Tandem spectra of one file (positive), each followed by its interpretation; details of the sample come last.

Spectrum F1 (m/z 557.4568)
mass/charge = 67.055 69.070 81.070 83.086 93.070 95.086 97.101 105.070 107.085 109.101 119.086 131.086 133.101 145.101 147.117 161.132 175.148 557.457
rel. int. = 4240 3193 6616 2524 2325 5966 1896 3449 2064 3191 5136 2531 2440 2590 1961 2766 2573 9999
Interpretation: Ion formula C36H61O4+; adduct and structure open. Likely class: Fatty Acyls. It comes off at 261 s.
Peak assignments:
67.055 C5H7+
69.070 C5H9+
81.070 C6H9+
83.086 C6H11+
93.070 C7H9+
95.086 C7H11+
97.101 C7H13+
105.070 C8H9+
107.085 C8H11+
109.101 C8H13+
119.086 C9H11+
131.086 C10H11+
133.101 C10H13+
145.101 C11H13+
147.117 C11H15+
161.132 C12H17+
175.148 C13H19+
557.457 precursor

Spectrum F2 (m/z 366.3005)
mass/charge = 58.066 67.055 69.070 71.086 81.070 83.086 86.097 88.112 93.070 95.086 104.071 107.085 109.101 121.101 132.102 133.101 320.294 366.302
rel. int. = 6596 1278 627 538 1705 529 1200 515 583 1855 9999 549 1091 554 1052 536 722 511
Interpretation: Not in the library, but it fragments like FA 18:2 amide of norvaline offset by -14.0157 = -CH2. Ion C22H40NO3+, neutral C22H39NO3. Suggests one CH2 fewer (demethylated form or lower homolog). The link is tentative. It comes off at 261 s.
Peak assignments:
58.066 C3H8N+
67.055 C5H7+
69.070 C5H9+
71.086 C5H11+
81.070 C6H9+
83.086 C6H11+
93.070 C7H9+
95.086 C7H11+
104.071 C4H10NO2+
107.085 C8H11+
109.101 C8H13+
133.101 C10H13+
320.294 C21H38NO+ loss of CH2O2
366.302 precursor

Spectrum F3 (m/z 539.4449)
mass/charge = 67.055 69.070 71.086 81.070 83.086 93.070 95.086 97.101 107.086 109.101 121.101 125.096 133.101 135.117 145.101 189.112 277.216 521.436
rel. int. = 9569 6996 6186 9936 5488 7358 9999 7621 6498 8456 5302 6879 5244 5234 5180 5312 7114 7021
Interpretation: Formula only (level 4): ion C36H59O3+; adduct uncertain. It comes off at 264 s.
Peak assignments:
67.055 C5H7+
69.070 C5H9+
71.086 C5H11+
81.070 C6H9+
83.086 C6H11+
93.070 C7H9+
95.086 C7H11+
97.101 C7H13+
107.086 C8H11+
109.101 C8H13+
125.096 C8H13O+
133.101 C10H13+
135.117 C10H15+
145.101 C11H13+
277.216 C18H29O2+
521.436 C36H57O2+ loss of H2O

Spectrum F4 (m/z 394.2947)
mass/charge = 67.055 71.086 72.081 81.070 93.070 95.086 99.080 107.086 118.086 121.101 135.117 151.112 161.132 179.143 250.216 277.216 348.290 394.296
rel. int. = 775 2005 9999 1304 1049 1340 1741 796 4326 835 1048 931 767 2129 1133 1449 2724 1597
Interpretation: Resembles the [M+H]+ spectrum of FA 18:3 amide of norvaline (m/z 378.3003); the precursor differs by +O. That gives C23H39NO4 ([M+H]+). Reads as an extra oxygen (hydroxylated or oxidized form). The formula is firmer than the structure. It comes off at 265 s.
Peak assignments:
67.055 C5H7+
71.086 C5H11+
72.081 C4H10N+
81.070 C6H9+
93.070 C7H9+
95.086 C7H11+
99.080 C6H11O+
107.086 C8H11+
118.086 C5H12NO2+
135.117 C10H15+
151.112 C10H15O+
161.132 C12H17+
179.143 C12H19O+
277.216 C18H29O2+
348.290 C22H38NO2+ loss of CH2O2
394.296 precursor

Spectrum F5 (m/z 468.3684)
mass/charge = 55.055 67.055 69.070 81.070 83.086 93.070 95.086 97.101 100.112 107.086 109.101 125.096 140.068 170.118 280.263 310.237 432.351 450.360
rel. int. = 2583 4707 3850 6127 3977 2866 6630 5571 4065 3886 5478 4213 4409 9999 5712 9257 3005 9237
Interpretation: Ion formula C27H50NO5+; adduct and structure open. It comes off at 266 s.
Peak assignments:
55.055 C4H7+
67.055 C5H7+
69.070 C5H9+
81.070 C6H9+
83.086 C6H11+
93.070 C7H9+
95.086 C7H11+
97.101 C7H13+
100.112 C6H14N+
107.086 C8H11+
109.101 C8H13+
125.096 C8H13O+
170.118 C9H16NO2+
280.263 C18H34NO+
310.237 C18H32NO3+
450.360 C27H48NO4+ loss of H2O

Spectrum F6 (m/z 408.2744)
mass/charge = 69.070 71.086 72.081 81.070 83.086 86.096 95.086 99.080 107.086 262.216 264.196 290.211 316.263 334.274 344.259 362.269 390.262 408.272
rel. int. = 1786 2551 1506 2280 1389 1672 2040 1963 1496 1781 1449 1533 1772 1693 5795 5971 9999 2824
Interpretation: Ion C23H38NO5+, likely [M+H]+ of C23H37NO5; structure open. It comes off at 267 s.
Peak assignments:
69.070 C5H9+
71.086 C5H11+
72.081 C4H10N+
81.070 C6H9+
83.086 C6H11+
86.096 C5H12N+
95.086 C7H11+
99.080 C6H11O+
107.086 C8H11+
262.216 C17H28NO+
264.196 C16H26NO2+
290.211 C18H28NO2+
316.263 C21H34NO+ loss of C2H4O4
334.274 C21H36NO2+ loss of C2H2O3
344.259 C22H34NO2+ loss of CH2O2 + H2O
362.269 C22H36NO3+ loss of CH2O2
390.262 C23H36NO4+ loss of H2O
408.272 precursor

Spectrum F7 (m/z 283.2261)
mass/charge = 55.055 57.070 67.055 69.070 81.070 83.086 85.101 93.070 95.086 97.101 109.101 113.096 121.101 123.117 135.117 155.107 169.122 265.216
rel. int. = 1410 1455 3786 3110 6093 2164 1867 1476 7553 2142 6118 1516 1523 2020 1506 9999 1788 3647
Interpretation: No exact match. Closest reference: FA 16:1 ([M+H-H2O]+ 237.2213), shifted by +46.0055 (+CH2O2). That gives C17H31O3+. The link is tentative. It comes off at 268 s.
Peak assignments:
55.055 C4H7+
57.070 C4H9+
67.055 C5H7+
69.070 C5H9+
81.070 C6H9+
83.086 C6H11+
85.101 C6H13+
93.070 C7H9+
95.086 C7H11+
97.101 C7H13+
109.101 C8H13+
113.096 C7H13O+
123.117 C9H15+
135.117 C10H15+
155.107 C9H15O2+
169.122 C10H17O2+
265.216 C17H29O2+ loss of H2O

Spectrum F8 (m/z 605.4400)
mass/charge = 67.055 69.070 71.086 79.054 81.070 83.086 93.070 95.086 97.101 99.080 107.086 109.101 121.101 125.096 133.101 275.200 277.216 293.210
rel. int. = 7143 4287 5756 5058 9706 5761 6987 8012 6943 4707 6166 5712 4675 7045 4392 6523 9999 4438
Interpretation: Ion formula C36H61O7+; adduct and structure open. It comes off at 270 s.
Peak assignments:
67.055 C5H7+
69.070 C5H9+
71.086 C5H11+
79.054 C6H7+
81.070 C6H9+
83.086 C6H11+
93.070 C7H9+
95.086 C7H11+
97.101 C7H13+
99.080 C6H11O+
107.086 C8H11+
109.101 C8H13+
125.096 C8H13O+
133.101 C10H13+
275.200 C18H27O2+
277.216 C18H29O2+
293.210 C18H29O3+

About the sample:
Source given for the study: environmental samples
Mass spectrometer: Q Exactive
Preparation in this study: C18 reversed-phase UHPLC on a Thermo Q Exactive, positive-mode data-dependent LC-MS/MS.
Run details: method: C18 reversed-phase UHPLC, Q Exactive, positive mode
Title: EMP 500 Metabolomics
MassIVE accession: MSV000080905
